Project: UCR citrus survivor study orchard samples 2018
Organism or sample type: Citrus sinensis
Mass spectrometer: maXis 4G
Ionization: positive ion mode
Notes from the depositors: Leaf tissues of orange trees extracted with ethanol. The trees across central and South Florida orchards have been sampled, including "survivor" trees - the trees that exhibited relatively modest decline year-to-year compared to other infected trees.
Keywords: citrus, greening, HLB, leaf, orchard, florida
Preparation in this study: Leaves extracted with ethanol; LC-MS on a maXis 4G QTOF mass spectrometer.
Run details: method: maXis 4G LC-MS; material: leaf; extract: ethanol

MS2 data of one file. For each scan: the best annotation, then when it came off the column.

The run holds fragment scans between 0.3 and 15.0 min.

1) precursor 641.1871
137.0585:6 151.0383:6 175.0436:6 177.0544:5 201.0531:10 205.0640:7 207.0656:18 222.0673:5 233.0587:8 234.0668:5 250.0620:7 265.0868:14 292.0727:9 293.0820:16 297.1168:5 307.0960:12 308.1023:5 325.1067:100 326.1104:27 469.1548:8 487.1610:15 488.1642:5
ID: Composition C32H33O14+; not identified further. (p = 0.91). Observed at 3.7 min.
Peak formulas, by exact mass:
- 151.0383 C8H7O3+
- 177.0544 C10H9O3+
- 205.0640 C15H9O+
- 207.0656 C11H11O4+
- 265.0868 C17H13O3+
- 293.0820 C18H13O4+
- 307.0960 C19H15O4+
- 325.1067 C19H17O5+
- 487.1610 C25H27O10+

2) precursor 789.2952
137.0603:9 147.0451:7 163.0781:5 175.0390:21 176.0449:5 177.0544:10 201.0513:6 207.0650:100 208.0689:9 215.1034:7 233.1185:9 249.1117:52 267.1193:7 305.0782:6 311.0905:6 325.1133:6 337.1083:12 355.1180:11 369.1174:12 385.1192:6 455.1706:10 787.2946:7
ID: Ion C39H49O17+, likely [M+H]+ of C39H48O17; structure open. (p = 0.92). Observed at 3.4 min.
Possible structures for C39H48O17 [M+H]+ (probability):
- COc1cc(C=CC(=O)OCC2OC(OCC3C(CO)Cc4cc(OC)c(O)c(OC)c4C3c3cc(OC)c(O)c(OC)c3)C(O)C(O)C2O)cc(OC)c1O, p=0.48
- COc1cc(C=CC(=O)OCC2OC(OCC3C(Cc4cc(OC)c(O)c(OC)c4)COC3c3cc(OC)c(O)c(OC)c3)C(O)C(O)C2O)cc(OC)c1O, p=0.06
- COc1cc(C=CC(=O)OCC2OC(OCC3C(OC)Cc4cc(OC)c(O)c(OC)c4C3c3cc(OC)c(O)c(OC)c3)C(O)C(O)C2O)cc(OC)c1O, p=0.06
- none of these, p=0.40
Peak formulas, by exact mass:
- 137.0603 C8H9O2+
- 147.0451 C9H7O2+
- 175.0390 C10H7O3+
- 177.0544 C10H9O3+
- 207.0650 C11H11O4+
- 233.1185 C14H17O3+
- 249.1117 C14H17O4+
- 311.0905 C18H15O5+
- 325.1133 C12H21O10+
- 337.1083 C20H17O5+
- 355.1180 C20H19O6+
- 369.1174 C17H21O9+
- 455.1706 C25H27O8+

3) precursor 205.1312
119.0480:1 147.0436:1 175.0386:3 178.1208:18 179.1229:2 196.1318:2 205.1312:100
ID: Composition C10H18N2NaO+; not identified further. (p = 0.94). Observed at 2.8 min.
Peak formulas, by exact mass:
- 178.1208 C9H17NNaO+ (loss of HCN)
- 205.1312 C10H18N2NaO+ precursor

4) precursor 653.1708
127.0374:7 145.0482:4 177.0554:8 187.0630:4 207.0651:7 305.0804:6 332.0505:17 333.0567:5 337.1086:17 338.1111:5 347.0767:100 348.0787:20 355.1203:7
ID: Ion C29H33O17+, likely [M+H]+ of C29H32O17; structure open. (p = 0.92). Observed at 3.0 min.
Possible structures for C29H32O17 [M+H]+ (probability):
- COc1cc(-c2oc3c(OC)c(O)cc(O)c3c(=O)c2OC2OC(COC(=O)CC(C)(O)CC(=O)O)C(O)C(O)C2O)ccc1O, p=0.29
- COc1cc(-c2oc3cc(O)c(OC)c(O)c3c(=O)c2OC2OC(COC(=O)CC(C)(O)CC(=O)O)C(O)C(O)C2O)ccc1O (in silico), p=0.07
- none of these, p=0.64
Peak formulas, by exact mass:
- 177.0554 C10H9O3+
- 207.0651 C11H11O4+
- 305.0804 C19H13O4+
- 337.1086 C20H17O5+
- 347.0767 C17H15O8+

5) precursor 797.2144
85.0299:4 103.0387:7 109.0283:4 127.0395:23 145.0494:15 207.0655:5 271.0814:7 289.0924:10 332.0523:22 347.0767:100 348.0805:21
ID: Composition C35H41O21+; not identified further. (p = 0.99). Observed at 3.5 min.
Peak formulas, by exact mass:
- 103.0387 C4H7O3+
- 109.0283 C6H5O2+
- 127.0395 C6H7O3+
- 145.0494 C6H9O4+
- 207.0655 C11H11O4+
- 271.0814 C12H15O7+
- 289.0924 C12H17O8+
- 332.0523 C16H12O8+•
- 347.0767 C17H15O8+

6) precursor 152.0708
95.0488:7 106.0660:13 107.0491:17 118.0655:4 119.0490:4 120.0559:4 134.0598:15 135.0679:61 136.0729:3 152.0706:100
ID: Ion C8H10NO2+, likely [M+H]+ of C8H9NO2; structure open. (p = 0.89). Observed at 5.3 min.
Peak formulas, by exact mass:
- 95.0488 C6H7O+ (loss of C2H3NO)
- 106.0660 C7H8N+ (loss of CH2O2)
- 107.0491 C7H7O+ (loss of CH3NO)
- 134.0598 C8H8NO+ (loss of H2O)
- 135.0679 C8H9NO+•
- 152.0706 C8H10NO2+ precursor

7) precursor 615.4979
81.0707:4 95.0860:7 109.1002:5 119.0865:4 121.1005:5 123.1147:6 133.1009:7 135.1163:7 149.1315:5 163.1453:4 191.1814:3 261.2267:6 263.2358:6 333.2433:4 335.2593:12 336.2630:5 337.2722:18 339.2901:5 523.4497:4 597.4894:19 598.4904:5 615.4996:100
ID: Ion C39H67O5+, likely [M+H]+ of C39H66O5; structure open. (p = 0.92). Observed at 12.4 min.
Peak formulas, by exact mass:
- 81.0707 C6H9+
- 95.0860 C7H11+
- 119.0865 C9H11+
- 121.1005 C9H13+
- 133.1009 C10H13+
- 135.1163 C10H15+
- 333.2433 C21H33O3+
- 335.2593 C21H35O3+
- 339.2901 C21H39O3+
- 523.4497 C36H59O2+ (loss of C3H8O3)
- 597.4894 C39H65O4+ (loss of H2O)
- 615.4996 C39H67O5+ precursor

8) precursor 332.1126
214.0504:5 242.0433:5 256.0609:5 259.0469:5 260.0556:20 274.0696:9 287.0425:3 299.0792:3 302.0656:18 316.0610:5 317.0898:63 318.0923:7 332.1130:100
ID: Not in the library, but it fragments like buxifoliadine-H (COc1c(O)ccc2c(=O)c3c(O)cc(O)c(OC)c3n(C)c12) offset by +14.0157 = +CH2. That gives C17H17NO6 ([M+H]+). Likely change: one more CH2 (methylated form or homolog). Treat the relationship as a lead only. Observed at 4.3 min.
Peak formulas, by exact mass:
- 214.0504 C12H8NO3+
- 256.0609 C14H10NO4+ (loss of C3H8O2)
- 260.0556 C13H10NO5+ (loss of C4H8O)
- 302.0656 C15H12NO6+ (loss of C2H6)
- 317.0898 C16H15NO6+•
- 332.1130 C17H18NO6+ precursor

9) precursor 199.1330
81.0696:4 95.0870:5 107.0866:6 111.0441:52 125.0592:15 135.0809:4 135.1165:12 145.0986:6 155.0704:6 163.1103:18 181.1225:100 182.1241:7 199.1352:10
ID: Ion C11H19O3+, likely [M+H]+ of C11H18O3; structure open. (p = 0.96). Observed at 4.5 min.
Peak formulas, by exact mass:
- 81.0696 C6H9+
- 111.0441 C6H7O2+ (loss of C5H12O)
- 125.0592 C7H9O2+ (loss of C4H10O)
- 135.0809 C9H11O+ (loss of C2H8O2)
- 135.1165 C10H15+ (loss of CH2O2 + H2O)
- 155.0704 C8H11O3+ (loss of C3H8)
- 181.1225 C11H17O2+ (loss of H2O)
- 199.1352 C11H19O3+ precursor

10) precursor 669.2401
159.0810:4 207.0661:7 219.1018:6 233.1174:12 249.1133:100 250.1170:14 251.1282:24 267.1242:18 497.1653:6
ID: Ion C31H41O16+, likely [M+H]+ of C31H40O16; structure open. (p = 0.97). Observed at 2.8 min.
Possible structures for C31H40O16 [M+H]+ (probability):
- COc1cc(C2c3c(cc(OC)c(O)c3OC)CC(CO)C2COC2OC(COC(=O)CC(=O)O)C(O)C(O)C2O)cc(OC)c1O (in silico), p=0.16
- COc1cc(C2c3c(cc(OC)c(O)c3OC)CC(COC3OC(COC(=O)CC(=O)O)C(O)C(O)C3O)C2CO)cc(OC)c1O (in silico), p=0.04
- none of these, p=0.80
Peak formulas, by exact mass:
- 159.0810 C11H11O+
- 207.0661 C11H11O4+
- 219.1018 C13H15O3+
- 233.1174 C14H17O3+
- 249.1133 C14H17O4+
- 251.1282 C14H19O4+
- 497.1653 C23H29O12+

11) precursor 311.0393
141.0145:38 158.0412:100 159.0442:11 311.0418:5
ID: C14H9ClF2N2O2, seen as [M+H]+; assigned to Diflubenzuron, O=C(NC(=O)c1c(F)cccc1F)Nc1ccc(Cl)cc1. (p = 0.90). Observed at 6.1 min.
Possible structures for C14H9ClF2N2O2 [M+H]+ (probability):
- Diflubenzuron, O=C(NC(=O)c1c(F)cccc1F)Nc1ccc(Cl)cc1, p=0.90
- none of these, p=0.10
Peak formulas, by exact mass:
- 158.0412 C7H6F2NO+
- 311.0418 C14H10ClF2N2O2+ precursor

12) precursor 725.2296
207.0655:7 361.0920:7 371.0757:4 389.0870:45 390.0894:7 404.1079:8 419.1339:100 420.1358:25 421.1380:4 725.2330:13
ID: Ion C33H41O18+, likely [M+H]+ of C33H40O18; structure open. (p = 0.97). Observed at 4.1 min.
Possible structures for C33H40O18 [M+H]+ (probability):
- Natsudaidain 3-(4-O-3-hydroxy-3-methylglutaroylglucoside), COc1ccc(-c2oc3c(OC)c(OC)c(OC)c(OC)c3c(=O)c2OC2OC(CO)C(OC(=O)CC(C)(O)CC(=O)O)C(O)C2O)cc1OC, p=0.43
- COc1ccc(-c2oc3c(OC)c(OC)c(OC)c(OC)c3c(=O)c2OC2OC(COC(=O)CC(C)(O)CC(=O)O)C(O)C(O)C2O)cc1OC, p=0.36
- none of these, p=0.21
Peak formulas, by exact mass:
- 207.0655 C11H11O4+
- 361.0920 C18H17O8+
- 371.0757 C19H15O8+
- 389.0870 C19H17O9+
- 419.1339 C21H23O9+
- 725.2330 C33H41O18+ precursor

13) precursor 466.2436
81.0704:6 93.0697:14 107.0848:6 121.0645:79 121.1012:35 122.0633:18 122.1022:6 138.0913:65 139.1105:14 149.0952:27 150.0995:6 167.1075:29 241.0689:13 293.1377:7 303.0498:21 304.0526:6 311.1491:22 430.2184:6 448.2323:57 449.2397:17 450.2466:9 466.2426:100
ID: Ion C24H36NO8+, likely [M+H]+ of C24H35NO8; structure open. (p = 0.92). Observed at 2.4 min.
Peak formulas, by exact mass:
- 81.0704 C6H9+
- 93.0697 C7H9+
- 107.0848 C8H11+
- 121.0645 C8H9O+
- 121.1012 C9H13+
- 138.0913 C8H12NO+
- 149.0952 C10H13O+
- 167.1075 C10H15O2+
- 293.1377 C16H21O5+
- 311.1491 C16H23O6+
- 448.2323 C24H34NO7+ (loss of H2O)
- 449.2397 C24H35NO7+•
- 466.2426 C24H36NO8+ precursor

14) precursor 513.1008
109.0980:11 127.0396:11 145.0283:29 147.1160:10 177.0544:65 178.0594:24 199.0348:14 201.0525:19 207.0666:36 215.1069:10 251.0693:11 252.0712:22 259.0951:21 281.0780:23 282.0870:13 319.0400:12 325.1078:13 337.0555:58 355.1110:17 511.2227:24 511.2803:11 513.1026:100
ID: Composition C23H22NaO12+; not identified further. (p = 0.96). Observed at 3.3 min.
Peak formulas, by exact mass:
- 127.0396 C6H7O3+
- 145.0283 C9H5O2+
- 147.1160 C11H15+
- 177.0544 C10H9O3+
- 201.0525 C10H10NaO3+
- 215.1069 C14H15O2+
- 251.0693 C16H11O3+
- 259.0951 C13H16NaO4+
- 281.0780 C15H14NaO4+
- 282.0870 C15H15NaO4+•
- 325.1078 C19H17O5+
- 337.0555 C15H13O9+
- 513.1026 C23H22NaO12+ precursor

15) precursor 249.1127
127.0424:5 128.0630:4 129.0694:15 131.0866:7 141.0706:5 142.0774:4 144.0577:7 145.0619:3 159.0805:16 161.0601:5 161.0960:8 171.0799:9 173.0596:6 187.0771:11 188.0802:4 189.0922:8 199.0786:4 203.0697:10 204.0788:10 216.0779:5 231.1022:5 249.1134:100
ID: Composition C14H17O4+; not identified further. (p = 1.00). Observed at 2.2 min.
Peak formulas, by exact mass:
- 128.0630 C10H8+•
- 129.0694 C10H9+
- 141.0706 C11H9+
- 142.0774 C11H10+•
- 144.0577 C10H8O+•
- 159.0805 C11H11O+ (loss of C3H6O3)
- 161.0601 C10H9O2+ (loss of C4H8O2)
- 161.0960 C11H13O+ (loss of C3H4O3)
- 171.0799 C12H11O+ (loss of C2H6O3)
- 173.0596 C11H9O2+ (loss of C3H8O2)
- 203.0697 C12H11O3+ (loss of C2H6O)
- 204.0788 C12H12O3+•
- 216.0779 C13H12O3+•
- 231.1022 C14H15O3+ (loss of H2O)
- 249.1134 C14H17O4+ precursor

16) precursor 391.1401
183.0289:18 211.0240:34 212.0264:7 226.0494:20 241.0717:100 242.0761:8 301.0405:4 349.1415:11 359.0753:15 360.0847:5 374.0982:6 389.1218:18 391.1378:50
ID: Ion C20H23O8+, likely [M+H]+ of C20H22O8; structure open. (p = 0.94). Observed at 4.5 min.
Possible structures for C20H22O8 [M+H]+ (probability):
- COc1ccc(C=CC(=O)c2c(O)c(OC)c(OC)c(OC)c2OC)cc1O, p=0.13
- COc1cc(C2CC(=O)c3c(OC)c(OC)c(OC)c(OC)c3O2)ccc1O (in silico), p=0.04
- COc1ccc(C2CC(=O)c3c(OC)c(OC)c(OC)c(OC)c3O2)cc1O (in silico), p=0.03
- none of these, p=0.80
Peak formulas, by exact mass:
- 183.0289 C8H7O5+
- 211.0240 C9H7O6+
- 241.0717 C11H13O6+
- 391.1378 C20H23O8+ precursor

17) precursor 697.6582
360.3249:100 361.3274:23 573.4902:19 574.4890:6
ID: Composition C44H86N2NaO2+; not identified further. (p = 0.99). Observed at 11.3 min.

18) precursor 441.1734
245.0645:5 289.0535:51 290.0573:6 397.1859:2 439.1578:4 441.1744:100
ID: Ion C19H30NaO10+, likely [M+Na]+ of C19H30O10; structure open. (p = 0.99). Observed at 2.7 min.
Peak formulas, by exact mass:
- 245.0645 C8H14NaO7+
- 289.0535 C9H14NaO9+
- 441.1744 C19H30NaO10+ precursor

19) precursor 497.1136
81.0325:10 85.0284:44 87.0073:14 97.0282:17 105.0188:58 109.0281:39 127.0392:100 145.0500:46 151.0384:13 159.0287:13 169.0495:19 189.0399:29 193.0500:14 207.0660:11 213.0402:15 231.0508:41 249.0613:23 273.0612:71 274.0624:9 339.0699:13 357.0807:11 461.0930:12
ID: Best ion formula, uncertain: C18H25O16+. (p = 0.77). Observed at 2.4 min.
Peak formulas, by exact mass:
- 81.0325 C5H5O+
- 85.0284 C4H5O2+
- 87.0073 C3H3O3+
- 97.0282 C5H5O2+
- 105.0188 C3H5O4+
- 109.0281 C6H5O2+
- 127.0392 C6H7O3+
- 145.0500 C6H9O4+
- 151.0384 C8H7O3+
- 159.0287 C6H7O5+
- 169.0495 C8H9O4+
- 189.0399 C7H9O6+
- 193.0500 C10H9O4+
- 207.0660 C11H11O4+
- 213.0402 C9H9O6+
- 231.0508 C9H11O7+
- 249.0613 C9H13O8+
- 273.0612 C11H13O8+
- 339.0699 C15H15O9+
- 357.0807 C15H17O10+
- 461.0930 C18H21O14+ (loss of 2 H2O)

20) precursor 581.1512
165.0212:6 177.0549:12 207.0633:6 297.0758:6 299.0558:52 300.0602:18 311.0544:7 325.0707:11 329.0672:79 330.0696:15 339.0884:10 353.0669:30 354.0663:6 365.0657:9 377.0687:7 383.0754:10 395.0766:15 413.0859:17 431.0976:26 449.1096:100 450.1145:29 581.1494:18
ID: Formula C26H28O15, ion [M+H]+. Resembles 2''-O-beta-D-Xylopyranosylorientin (c1cc(O)c(O)cc1-c1cc(=O)c2c(O)cc(O)c(C3OC(CO)C(O)C(O)C3OC3OCC(O)C(O)C3O)c2o1) but not peak for peak; possibly an isomer. Observed at 2.0 min.
Peak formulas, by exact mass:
- 299.0558 C16H11O6+
- 311.0544 C17H11O6+
- 325.0707 C18H13O6+
- 329.0672 C17H13O7+
- 353.0669 C19H13O7+
- 383.0754 C20H15O8+
- 413.0859 C21H17O9+
- 431.0976 C21H19O10+
- 449.1096 C21H21O11+
- 581.1494 C26H29O15+ precursor

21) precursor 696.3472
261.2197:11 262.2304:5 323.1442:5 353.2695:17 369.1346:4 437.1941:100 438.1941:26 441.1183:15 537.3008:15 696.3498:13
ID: Formula only (level 4): C39H43F2N7O3, [M+H]+. Observed at 6.4 min.
Peak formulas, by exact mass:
- 261.2197 C11H26FN6+
- 353.2695 C22H33N4+
- 437.1941 C27H27F2O3+
- 441.1183 C27H17F2NO3+•
- 696.3498 C39H44F2N7O3+ precursor

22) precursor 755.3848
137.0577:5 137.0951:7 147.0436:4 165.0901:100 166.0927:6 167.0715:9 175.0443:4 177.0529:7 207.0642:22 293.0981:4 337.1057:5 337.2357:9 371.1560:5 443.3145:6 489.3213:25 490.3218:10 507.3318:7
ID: Level 4: C41H48F2N8O4 | [M+H]+. Observed at 4.0 min.
Peak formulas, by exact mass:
- 167.0715 C6H12FO4+

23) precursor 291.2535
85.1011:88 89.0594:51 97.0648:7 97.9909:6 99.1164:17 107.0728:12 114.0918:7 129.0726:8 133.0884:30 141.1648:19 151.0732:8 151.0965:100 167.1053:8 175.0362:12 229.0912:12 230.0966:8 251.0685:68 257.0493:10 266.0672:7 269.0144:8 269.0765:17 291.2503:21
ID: Ion C16H35O4+, likely [M+H]+ of C16H34O4; structure open. (p = 0.94). Observed at 6.7 min.
Possible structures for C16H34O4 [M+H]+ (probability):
- 2-[2-(2-decoxyethoxy)ethoxy]ethanol, CCCCCCCCCCOCCOCCOCCO, p=0.15
- none of these, p=0.85
Peak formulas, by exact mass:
- 85.1011 C6H13+
- 97.0648 C6H9O+
- 99.1164 C7H15+
- 141.1648 C10H21+
- 151.0965 C6H15O4+
- 291.2503 C16H35O4+ precursor

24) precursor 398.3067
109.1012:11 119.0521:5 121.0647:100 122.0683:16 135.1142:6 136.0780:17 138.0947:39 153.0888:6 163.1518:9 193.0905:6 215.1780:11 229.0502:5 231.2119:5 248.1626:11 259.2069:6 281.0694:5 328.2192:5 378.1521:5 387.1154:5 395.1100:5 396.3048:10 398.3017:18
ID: Composition C26H40NO2+; not identified further. (p = 0.93). Observed at 8.6 min.
Peak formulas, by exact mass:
- 109.1012 C8H13+
- 121.0647 C8H9O+
- 231.2119 C17H27+
- 259.2069 C18H27O+
- 398.3017 C26H40NO2+ precursor

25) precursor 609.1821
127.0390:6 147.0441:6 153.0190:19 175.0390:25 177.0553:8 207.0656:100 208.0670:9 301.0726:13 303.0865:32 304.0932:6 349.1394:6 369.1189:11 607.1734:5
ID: Composition C28H33O15+; not identified further. (p = 0.97). Observed at 3.3 min.
Peak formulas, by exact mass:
- 127.0390 C6H7O3+
- 147.0441 C9H7O2+
- 153.0190 C7H5O4+
- 175.0390 C10H7O3+
- 177.0553 C10H9O3+
- 207.0656 C11H11O4+
- 303.0865 C16H15O6+
- 369.1189 C17H21O9+

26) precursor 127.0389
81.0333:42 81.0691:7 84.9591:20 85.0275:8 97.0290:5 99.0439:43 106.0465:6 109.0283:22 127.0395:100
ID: Composition C6H7O3+; not identified further. (p = 0.99). Observed at 2.1 min.
Peak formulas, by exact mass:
- 81.0333 C5H5O+ (loss of CH2O2)
- 85.0275 C4H5O2+ (loss of C2H2O)
- 97.0290 C5H5O2+ (loss of CH2O)
- 99.0439 C5H7O2+ (loss of CO)
- 109.0283 C6H5O2+ (loss of H2O)
- 127.0395 C6H7O3+ precursor
